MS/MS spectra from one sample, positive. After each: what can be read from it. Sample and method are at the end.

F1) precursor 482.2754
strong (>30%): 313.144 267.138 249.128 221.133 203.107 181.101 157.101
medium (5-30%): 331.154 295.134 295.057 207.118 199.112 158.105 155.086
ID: Likely formula C25H36O8 ([M+NH4]+, ion C25H40NO8+). Confidence 0.96. RT 4.1 min.
Fragment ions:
  249.128 C18H17O+
  221.133 C17H17+
  207.118 C16H15+
  203.107 C13H15O2+
  199.112 C14H15O+
  181.101 C14H13+
  157.101 C12H13+
  155.086 C12H11+

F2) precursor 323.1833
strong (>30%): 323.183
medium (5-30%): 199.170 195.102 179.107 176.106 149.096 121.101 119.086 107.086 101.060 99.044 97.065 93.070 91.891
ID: Likely formula C16H28O5 ([M+Na]+, ion C16H28NaO5+). Another ion of the same compound would help confirm this. Confidence 0.91. RT 4.1 min.
Fragment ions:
  323.183 C16H28NaO5+ precursor
  199.170 C12H23O2+ (loss of C4H5NaO3)
  195.102 C11H15O3+ (loss of C5H13NaO2)
  179.107 C11H15O2+ (loss of C5H13NaO3)
  149.096 C10H13O+ (loss of C6H15NaO4)
  121.101 C9H13+
  119.086 C9H11+
  107.086 C8H11+
  101.060 C5H9O2+
  99.044 C5H7O2+
  97.065 C6H9O+
  93.070 C7H9+

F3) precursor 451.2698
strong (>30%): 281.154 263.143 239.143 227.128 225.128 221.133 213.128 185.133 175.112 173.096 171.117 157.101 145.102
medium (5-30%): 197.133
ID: Likely formula C25H38O7 ([M+H]+, ion C25H39O7+). Confidence 0.94. RT 4.1 min.
Fragment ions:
  239.143 C17H19O+
  227.128 C12H19O4+
  225.128 C16H17O+
  221.133 C17H17+
  213.128 C15H17O+
  197.133 C15H17+
  185.133 C14H17+
  175.112 C12H15O+
  173.096 C12H13O+
  171.117 C13H15+
  157.101 C12H13+
  145.102 C11H13+

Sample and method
Sample origin: Homo sapiens
Instrument: Q Exactive
Study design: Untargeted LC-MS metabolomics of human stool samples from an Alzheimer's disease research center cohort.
This injection: material: stool
Project: U19 Stanford ADRC Samples
